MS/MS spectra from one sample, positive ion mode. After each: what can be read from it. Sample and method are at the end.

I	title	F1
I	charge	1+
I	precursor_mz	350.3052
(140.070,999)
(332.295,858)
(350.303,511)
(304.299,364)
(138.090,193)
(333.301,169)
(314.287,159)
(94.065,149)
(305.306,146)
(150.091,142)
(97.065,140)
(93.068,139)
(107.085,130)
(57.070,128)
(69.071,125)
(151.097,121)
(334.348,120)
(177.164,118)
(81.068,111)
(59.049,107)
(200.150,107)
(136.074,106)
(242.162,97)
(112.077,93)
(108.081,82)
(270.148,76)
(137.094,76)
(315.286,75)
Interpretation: The ion is C22H40NO2+. Observed at 5.0 min.
Assigned peaks: m/z 350.303 C22H40NO2+ precursor; m/z 332.295 C22H38NO+ (H2O lost); m/z 304.299 C21H38N+ (CH2O2 lost); m/z 177.164 C13H21+; m/z 150.091 C9H12NO+; m/z 140.070 C7H10NO2+; m/z 108.081 C7H10N+; m/z 107.085 C8H11+; m/z 97.065 C6H9O+; m/z 94.065 C6H8N+; m/z 59.049 C3H7O+; m/z 57.070 C4H9+

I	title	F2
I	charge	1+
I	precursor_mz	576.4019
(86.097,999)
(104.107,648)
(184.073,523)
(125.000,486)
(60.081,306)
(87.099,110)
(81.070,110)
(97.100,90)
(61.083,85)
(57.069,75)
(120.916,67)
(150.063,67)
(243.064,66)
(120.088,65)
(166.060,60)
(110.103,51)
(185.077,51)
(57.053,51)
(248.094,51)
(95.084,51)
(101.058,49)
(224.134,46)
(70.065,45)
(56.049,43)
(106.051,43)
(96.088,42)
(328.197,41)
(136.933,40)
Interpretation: Fragments are those of a lysophosphatidylcholine. Mass fits LPC 22:2, C30H58NO7P, as [M+H]+. Double-bond position and branching are not determined. Observed at 5.1 min.
Assigned peaks: m/z 243.064 C7H16O7P+; m/z 184.073 C5H15NO4P+; m/z 125.000 C2H6O4P+; m/z 104.107 C5H14NO+; m/z 97.100 C7H13+; m/z 86.097 C5H12N+; m/z 81.070 C6H9+; m/z 70.065 C4H8N+; m/z 60.081 C3H10N+; m/z 57.069 C4H9+; m/z 56.049 C3H6N+

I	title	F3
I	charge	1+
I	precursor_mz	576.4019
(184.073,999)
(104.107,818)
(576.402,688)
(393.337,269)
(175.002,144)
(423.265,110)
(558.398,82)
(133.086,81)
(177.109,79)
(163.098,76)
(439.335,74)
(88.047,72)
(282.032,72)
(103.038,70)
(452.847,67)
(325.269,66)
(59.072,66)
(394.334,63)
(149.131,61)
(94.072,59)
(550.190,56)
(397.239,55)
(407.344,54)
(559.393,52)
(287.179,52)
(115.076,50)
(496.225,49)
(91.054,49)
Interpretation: Level 3: LPC 22:2 | C30H58NO7P | [M+H]+. Double-bond position and branching are not determined. Observed at 5.2 min.
Assigned peaks: m/z 576.402 C30H59NO7P+ precursor; m/z 393.337 C25H45O3+; m/z 287.179 C22H23+; m/z 184.073 C5H15NO4P+; m/z 115.076 C6H11O2+; m/z 104.107 C5H14NO+; m/z 103.038 C4H7O3+; m/z 91.054 C7H7+

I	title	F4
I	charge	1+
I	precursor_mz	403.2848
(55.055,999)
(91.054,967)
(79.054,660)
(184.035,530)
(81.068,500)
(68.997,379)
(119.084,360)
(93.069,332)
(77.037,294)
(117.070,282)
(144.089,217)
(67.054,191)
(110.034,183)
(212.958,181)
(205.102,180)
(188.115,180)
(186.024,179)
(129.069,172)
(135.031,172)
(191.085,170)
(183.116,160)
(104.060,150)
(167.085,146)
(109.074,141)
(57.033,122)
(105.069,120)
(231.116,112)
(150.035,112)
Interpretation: The ion is C25H39O4+. Observed at 5.5 min.
Assigned peaks: m/z 205.102 C16H13+; m/z 191.085 C15H11+; m/z 183.116 C14H15+; m/z 167.085 C13H11+; m/z 129.069 C10H9+; m/z 117.070 C9H9+; m/z 93.069 C7H9+; m/z 91.054 C7H7+; m/z 79.054 C6H7+; m/z 68.997 C3HO2+; m/z 67.054 C5H7+; m/z 57.033 C3H5O+; m/z 55.055 C4H7+

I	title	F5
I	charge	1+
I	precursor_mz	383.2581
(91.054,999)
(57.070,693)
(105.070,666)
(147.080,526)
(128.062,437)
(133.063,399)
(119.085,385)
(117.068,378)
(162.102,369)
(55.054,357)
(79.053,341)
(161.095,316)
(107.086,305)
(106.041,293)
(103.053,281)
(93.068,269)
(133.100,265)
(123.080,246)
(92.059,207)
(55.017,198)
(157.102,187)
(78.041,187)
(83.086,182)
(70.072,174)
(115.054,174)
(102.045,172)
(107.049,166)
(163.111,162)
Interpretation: The ion is C25H35O3+. Observed at 5.6 min.
Assigned peaks: m/z 163.111 C11H15O+; m/z 161.095 C11H13O+; m/z 157.102 C12H13+; m/z 147.080 C10H11O+; m/z 128.062 C10H8+•; m/z 123.080 C8H11O+; m/z 119.085 C9H11+; m/z 115.054 C9H7+; m/z 107.086 C8H11+; m/z 107.049 C7H7O+; m/z 106.041 C7H6O+•; m/z 105.070 C8H9+; m/z 103.053 C8H7+; m/z 91.054 C7H7+; m/z 83.086 C6H11+; m/z 57.070 C4H9+; m/z 55.054 C4H7+; m/z 55.017 C3H3O+

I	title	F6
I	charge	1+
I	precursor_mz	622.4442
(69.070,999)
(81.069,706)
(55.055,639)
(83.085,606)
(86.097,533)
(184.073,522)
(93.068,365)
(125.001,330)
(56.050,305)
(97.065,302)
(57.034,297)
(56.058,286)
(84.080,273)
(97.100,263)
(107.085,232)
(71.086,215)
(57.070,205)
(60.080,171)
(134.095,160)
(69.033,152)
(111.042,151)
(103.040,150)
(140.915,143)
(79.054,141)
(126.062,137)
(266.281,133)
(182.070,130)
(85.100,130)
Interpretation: Fragments are those of a phosphatidylcholine. Mass fits PC 24:0, C32H64NO8P, as [M+H]+. Only the total of carbons and double bonds is known. Observed at 5.7 min.
Assigned peaks: m/z 184.073 C5H15NO4P+; m/z 125.001 C2H6O4P+; m/z 107.085 C8H11+; m/z 103.040 C4H7O3+; m/z 97.065 C6H9O+; m/z 86.097 C5H12N+; m/z 84.080 C5H10N+; m/z 83.085 C6H11+; m/z 81.069 C6H9+; m/z 79.054 C6H7+; m/z 71.086 C5H11+; m/z 69.070 C5H9+; m/z 69.033 C4H5O+; m/z 60.080 C3H10N+; m/z 57.070 C4H9+; m/z 57.034 C3H5O+; m/z 56.050 C3H6N+; m/z 55.055 C4H7+

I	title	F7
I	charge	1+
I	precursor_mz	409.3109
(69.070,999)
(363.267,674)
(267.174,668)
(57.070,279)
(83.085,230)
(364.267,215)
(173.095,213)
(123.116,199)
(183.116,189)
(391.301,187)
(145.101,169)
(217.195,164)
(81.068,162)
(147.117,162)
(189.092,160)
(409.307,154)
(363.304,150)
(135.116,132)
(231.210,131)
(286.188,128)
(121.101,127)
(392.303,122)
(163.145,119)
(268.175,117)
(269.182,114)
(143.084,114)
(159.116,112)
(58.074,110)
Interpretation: Best ion formula, uncertain: C28H41O2+. Observed at 5.7 min.
Assigned peaks: m/z 409.307 C28H41O2+ precursor; m/z 391.301 C28H39O+ (H2O lost); m/z 363.304 C27H39+ (CH2O2 lost); m/z 363.267 C26H35O+ (C2H6O lost); m/z 267.174 C19H23O+; m/z 231.210 C17H27+; m/z 217.195 C16H25+; m/z 183.116 C14H15+; m/z 159.116 C12H15+; m/z 147.117 C11H15+; m/z 145.101 C11H13+; m/z 135.116 C10H15+; m/z 121.101 C9H13+; m/z 83.085 C6H11+; m/z 69.070 C5H9+; m/z 57.070 C4H9+

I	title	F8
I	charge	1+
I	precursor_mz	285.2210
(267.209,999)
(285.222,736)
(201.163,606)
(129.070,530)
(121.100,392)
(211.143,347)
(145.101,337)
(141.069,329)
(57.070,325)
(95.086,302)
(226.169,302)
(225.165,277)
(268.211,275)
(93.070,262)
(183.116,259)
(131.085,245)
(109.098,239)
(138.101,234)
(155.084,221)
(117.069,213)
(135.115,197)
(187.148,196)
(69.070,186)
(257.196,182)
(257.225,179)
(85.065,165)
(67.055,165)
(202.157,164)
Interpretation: The ion is C20H29O+. Observed at 5.8 min.
Structure candidates, most likely first: 3,4-didehydro retinol, CC(C=CC1=C(C)C=CCC1(C)C)=CC=CC(C)=CCO as [M+H]+ (23%); 4-hydroxyretinol, CC(C=CC1=C(C)C(O)CCC1(C)C)=CC=CC(C)=CCO as [M+H-H2O]+ (4%); other (73%)
Assigned peaks: m/z 285.222 C20H29O+ precursor; m/z 267.209 C20H27+ (H2O lost); m/z 257.225 C19H29+ (CO lost); m/z 201.163 C15H21+ (C5H8O lost); m/z 187.148 C14H19+ (C6H10O lost); m/z 183.116 C14H15+; m/z 145.101 C11H13+; m/z 141.069 C11H9+; m/z 131.085 C10H11+; m/z 129.070 C10H9+; m/z 121.100 C9H13+; m/z 117.069 C9H9+; m/z 95.086 C7H11+; m/z 93.070 C7H9+; m/z 85.065 C5H9O+; m/z 69.070 C5H9+; m/z 67.055 C5H7+; m/z 57.070 C4H9+

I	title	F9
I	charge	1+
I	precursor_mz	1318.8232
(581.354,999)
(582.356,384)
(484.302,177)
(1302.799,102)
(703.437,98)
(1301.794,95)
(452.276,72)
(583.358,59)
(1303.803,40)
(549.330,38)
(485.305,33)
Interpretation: Unknown. Observed at 5.9 min.

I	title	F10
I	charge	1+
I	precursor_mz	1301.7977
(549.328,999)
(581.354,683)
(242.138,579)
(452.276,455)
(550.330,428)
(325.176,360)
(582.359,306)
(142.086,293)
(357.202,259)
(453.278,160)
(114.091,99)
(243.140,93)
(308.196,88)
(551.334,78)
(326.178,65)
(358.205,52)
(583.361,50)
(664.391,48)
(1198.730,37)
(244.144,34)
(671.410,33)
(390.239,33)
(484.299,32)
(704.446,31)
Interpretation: Unknown. Observed at 6.0 min.

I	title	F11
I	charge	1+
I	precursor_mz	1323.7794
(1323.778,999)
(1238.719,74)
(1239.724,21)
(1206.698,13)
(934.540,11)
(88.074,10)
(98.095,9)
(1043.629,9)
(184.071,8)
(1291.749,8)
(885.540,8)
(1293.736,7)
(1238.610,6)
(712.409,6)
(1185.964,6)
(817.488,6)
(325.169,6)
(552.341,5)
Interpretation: No annotation. Observed at 6.0 min.

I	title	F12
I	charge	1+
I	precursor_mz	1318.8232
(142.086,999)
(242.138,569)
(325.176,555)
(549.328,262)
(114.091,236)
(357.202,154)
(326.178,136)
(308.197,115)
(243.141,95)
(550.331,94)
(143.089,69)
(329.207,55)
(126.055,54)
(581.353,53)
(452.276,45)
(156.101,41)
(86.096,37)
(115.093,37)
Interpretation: Not annotated. Observed at 6.0 min.

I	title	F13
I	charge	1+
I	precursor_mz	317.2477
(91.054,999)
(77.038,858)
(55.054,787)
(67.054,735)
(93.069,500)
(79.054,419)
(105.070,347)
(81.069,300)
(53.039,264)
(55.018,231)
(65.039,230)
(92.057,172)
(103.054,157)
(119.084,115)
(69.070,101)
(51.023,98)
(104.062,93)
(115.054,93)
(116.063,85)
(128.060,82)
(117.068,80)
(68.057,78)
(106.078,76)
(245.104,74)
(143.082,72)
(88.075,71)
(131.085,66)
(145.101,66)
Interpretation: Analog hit: Dihydrotestosterone | CC12CCC3C(CCC4CC(=O)CCC43C)C1CCC2O | [M+H]+ | delta +26.0157 | +C2H2. So [M+H]+ of C21H32O2. Most simply C2H2 more (two carbons and a double bond), position undetermined. Treat the relationship as a lead only. Observed at 6.3 min.
Assigned peaks: m/z 145.101 C11H13+; m/z 131.085 C10H11+; m/z 115.054 C9H7+; m/z 105.070 C8H9+; m/z 103.054 C8H7+; m/z 93.069 C7H9+; m/z 91.054 C7H7+; m/z 79.054 C6H7+; m/z 77.038 C6H5+; m/z 69.070 C5H9+; m/z 67.054 C5H7+; m/z 65.039 C5H5+; m/z 55.054 C4H7+; m/z 55.018 C3H3O+; m/z 53.039 C4H5+; m/z 51.023 C4H3+

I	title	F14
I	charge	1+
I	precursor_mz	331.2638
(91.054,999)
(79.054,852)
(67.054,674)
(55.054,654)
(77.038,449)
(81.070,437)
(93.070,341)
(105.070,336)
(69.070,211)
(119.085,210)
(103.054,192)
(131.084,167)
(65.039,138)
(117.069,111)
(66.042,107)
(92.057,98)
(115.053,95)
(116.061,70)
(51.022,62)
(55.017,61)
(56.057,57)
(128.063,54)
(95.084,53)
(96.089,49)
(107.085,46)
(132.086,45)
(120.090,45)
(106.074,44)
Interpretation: Likely formula C22H34O2 ([M+H]+, ion C22H35O2+). Observed at 6.8 min.
Assigned peaks: m/z 119.085 C9H11+; m/z 117.069 C9H9+; m/z 115.053 C9H7+; m/z 107.085 C8H11+; m/z 105.070 C8H9+; m/z 103.054 C8H7+; m/z 93.070 C7H9+; m/z 91.054 C7H7+; m/z 81.070 C6H9+; m/z 79.054 C6H7+; m/z 77.038 C6H5+; m/z 69.070 C5H9+; m/z 67.054 C5H7+; m/z 65.039 C5H5+; m/z 55.054 C4H7+; m/z 51.022 C4H3+

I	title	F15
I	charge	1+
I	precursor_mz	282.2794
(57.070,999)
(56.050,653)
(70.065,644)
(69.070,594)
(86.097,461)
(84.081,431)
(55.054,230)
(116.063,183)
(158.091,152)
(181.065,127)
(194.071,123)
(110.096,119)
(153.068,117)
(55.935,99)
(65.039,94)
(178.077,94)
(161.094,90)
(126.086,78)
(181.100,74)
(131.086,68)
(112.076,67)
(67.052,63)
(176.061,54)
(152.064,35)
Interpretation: The ion is C18H36NO+. Observed at 6.8 min.
Assigned peaks: m/z 112.076 C6H10NO+; m/z 110.096 C7H12N+; m/z 86.097 C5H12N+; m/z 84.081 C5H10N+; m/z 70.065 C4H8N+; m/z 69.070 C5H9+; m/z 65.039 C5H5+; m/z 57.070 C4H9+; m/z 56.050 C3H6N+; m/z 55.054 C4H7+

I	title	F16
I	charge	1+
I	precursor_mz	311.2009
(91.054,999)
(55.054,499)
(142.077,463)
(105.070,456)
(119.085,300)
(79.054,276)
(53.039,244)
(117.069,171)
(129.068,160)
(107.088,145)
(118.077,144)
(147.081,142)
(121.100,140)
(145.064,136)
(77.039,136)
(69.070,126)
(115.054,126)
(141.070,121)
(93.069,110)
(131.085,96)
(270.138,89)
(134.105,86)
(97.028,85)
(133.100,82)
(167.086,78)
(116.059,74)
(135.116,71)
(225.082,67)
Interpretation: The ion is C21H27O2+. Observed at 7.0 min.
Assigned peaks: m/z 167.086 C13H11+; m/z 147.081 C10H11O+; m/z 145.064 C10H9O+; m/z 142.077 C11H10+•; m/z 141.070 C11H9+; m/z 135.116 C10H15+; m/z 133.100 C10H13+; m/z 131.085 C10H11+; m/z 121.100 C9H13+; m/z 119.085 C9H11+; m/z 118.077 C9H10+•; m/z 115.054 C9H7+; m/z 105.070 C8H9+; m/z 97.028 C5H5O2+; m/z 91.054 C7H7+; m/z 79.054 C6H7+; m/z 77.039 C6H5+; m/z 69.070 C5H9+; m/z 55.054 C4H7+; m/z 53.039 C4H5+

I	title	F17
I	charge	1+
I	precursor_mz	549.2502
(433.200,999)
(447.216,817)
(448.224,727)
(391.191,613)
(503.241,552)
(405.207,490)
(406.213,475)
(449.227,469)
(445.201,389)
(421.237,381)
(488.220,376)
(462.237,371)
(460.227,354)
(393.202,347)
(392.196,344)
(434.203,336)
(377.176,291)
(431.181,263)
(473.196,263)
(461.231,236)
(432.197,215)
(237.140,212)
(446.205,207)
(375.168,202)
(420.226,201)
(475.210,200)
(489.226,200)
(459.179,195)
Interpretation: Likely formula C33H32N4O4 ([M+H]+, ion C33H33N4O4+). Class: Tetrapyrroles and derivatives. Observed at 7.5 min.
Structure candidates for C33H32N4O4 [M+H]+, most likely first: C=Cc1c(C)c2cc3nc4c5c6[nH]c(cc7nc(cc1[nH]2)C(C)=C7CC)c(C)c6C(=O)OC5(O)C(=O)CCC4C3C (15%); other (85%)
Assigned peaks: m/z 489.226 C31H29N4O2+ (C2H4O2 lost); m/z 475.210 C30H27N4O2+ (C3H6O2 lost); m/z 473.196 C30H25N4O2+ (C3H8O2 lost); m/z 460.227 C32H30NO2+ (CH3N3O2 lost); m/z 459.179 C29H23N4O2+ (C4H10O2 lost); m/z 447.216 C29H27N4O+; m/z 446.205 C26H28N3O4+; m/z 445.201 C29H25N4O+; m/z 433.200 C28H25N4O+; m/z 432.197 C30H26NO2+; m/z 406.213 C24H28N3O3+; m/z 392.196 C23H26N3O3+; m/z 375.168 C23H23N2O3+; m/z 237.140 C16H17N2+

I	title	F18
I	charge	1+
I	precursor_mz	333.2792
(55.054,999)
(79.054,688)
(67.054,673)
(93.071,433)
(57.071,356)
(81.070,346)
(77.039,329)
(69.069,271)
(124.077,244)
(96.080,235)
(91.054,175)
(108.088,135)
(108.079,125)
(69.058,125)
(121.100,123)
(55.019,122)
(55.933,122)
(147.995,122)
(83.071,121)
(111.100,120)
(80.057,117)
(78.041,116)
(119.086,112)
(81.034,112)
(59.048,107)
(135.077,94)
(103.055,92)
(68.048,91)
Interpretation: The ion is C22H37O2+. Observed at 7.5 min.
Assigned peaks: m/z 119.086 C9H11+; m/z 103.055 C8H7+; m/z 93.071 C7H9+; m/z 91.054 C7H7+; m/z 81.070 C6H9+; m/z 81.034 C5H5O+; m/z 79.054 C6H7+; m/z 77.039 C6H5+; m/z 69.069 C5H9+; m/z 67.054 C5H7+; m/z 57.071 C4H9+; m/z 55.054 C4H7+; m/z 55.019 C3H3O+

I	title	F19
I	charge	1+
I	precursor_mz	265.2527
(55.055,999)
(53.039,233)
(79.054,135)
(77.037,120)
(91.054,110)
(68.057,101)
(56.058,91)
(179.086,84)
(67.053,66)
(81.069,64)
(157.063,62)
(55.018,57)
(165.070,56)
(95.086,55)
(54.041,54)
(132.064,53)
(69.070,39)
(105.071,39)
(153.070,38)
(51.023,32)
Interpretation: The ion is C18H33O+. Observed at 7.6 min.
Assigned peaks: m/z 95.086 C7H11+; m/z 91.054 C7H7+; m/z 81.069 C6H9+; m/z 79.054 C6H7+; m/z 55.055 C4H7+; m/z 55.018 C3H3O+; m/z 53.039 C4H5+

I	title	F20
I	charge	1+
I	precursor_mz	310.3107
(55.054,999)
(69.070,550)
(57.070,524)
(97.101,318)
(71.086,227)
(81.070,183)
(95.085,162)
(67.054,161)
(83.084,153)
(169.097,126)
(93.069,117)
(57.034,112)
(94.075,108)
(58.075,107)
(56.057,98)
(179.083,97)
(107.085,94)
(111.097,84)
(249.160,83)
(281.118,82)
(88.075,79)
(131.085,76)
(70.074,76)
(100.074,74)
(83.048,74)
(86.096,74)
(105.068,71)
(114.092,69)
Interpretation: The ion is C20H40NO+. Observed at 7.6 min.
Assigned peaks: m/z 114.092 C6H12NO+; m/z 107.085 C8H11+; m/z 97.101 C7H13+; m/z 95.085 C7H11+; m/z 88.075 C4H10NO+; m/z 86.096 C5H12N+; m/z 81.070 C6H9+; m/z 71.086 C5H11+; m/z 69.070 C5H9+; m/z 67.054 C5H7+; m/z 57.070 C4H9+; m/z 57.034 C3H5O+; m/z 55.054 C4H7+

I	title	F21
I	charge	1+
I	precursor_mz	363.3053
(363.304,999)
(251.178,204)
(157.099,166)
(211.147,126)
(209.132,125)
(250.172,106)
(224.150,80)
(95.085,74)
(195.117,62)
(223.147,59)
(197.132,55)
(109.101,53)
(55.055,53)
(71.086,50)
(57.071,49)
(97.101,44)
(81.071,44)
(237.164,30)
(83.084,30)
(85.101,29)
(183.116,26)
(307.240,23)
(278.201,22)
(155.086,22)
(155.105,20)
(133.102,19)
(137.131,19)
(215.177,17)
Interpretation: The ion is C27H39+. Observed at 7.8 min.
Assigned peaks: m/z 363.304 C27H39+ precursor; m/z 307.240 C23H31+ (C4H8 lost); m/z 278.201 C21H26+•; m/z 251.178 C19H23+; m/z 250.172 C19H22+•; m/z 237.164 C18H21+; m/z 223.147 C17H19+; m/z 209.132 C16H17+; m/z 197.132 C15H17+; m/z 195.117 C15H15+; m/z 183.116 C14H15+; m/z 155.086 C12H11+; m/z 133.102 C10H13+; m/z 109.101 C8H13+; m/z 97.101 C7H13+; m/z 95.085 C7H11+; m/z 85.101 C6H13+; m/z 81.071 C6H9+; m/z 71.086 C5H11+; m/z 57.071 C4H9+; m/z 55.055 C4H7+

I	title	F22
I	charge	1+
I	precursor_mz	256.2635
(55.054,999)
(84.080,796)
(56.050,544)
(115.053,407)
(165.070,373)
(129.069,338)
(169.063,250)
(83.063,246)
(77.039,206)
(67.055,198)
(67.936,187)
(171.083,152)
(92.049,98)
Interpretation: The ion is C16H34NO+. Observed at 8.0 min.
Assigned peaks: m/z 84.080 C5H10N+; m/z 67.055 C5H7+; m/z 56.050 C3H6N+; m/z 55.054 C4H7+

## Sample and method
Source: Tunicata
Acquired on: 6545 Q-TOF LC/MS
Study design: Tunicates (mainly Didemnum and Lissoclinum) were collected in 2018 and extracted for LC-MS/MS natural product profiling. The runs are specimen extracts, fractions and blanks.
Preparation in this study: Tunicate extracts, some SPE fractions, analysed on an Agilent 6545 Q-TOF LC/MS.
Material: tunicate
Method: Agilent 6545 Q-TOF LC/MS
Project: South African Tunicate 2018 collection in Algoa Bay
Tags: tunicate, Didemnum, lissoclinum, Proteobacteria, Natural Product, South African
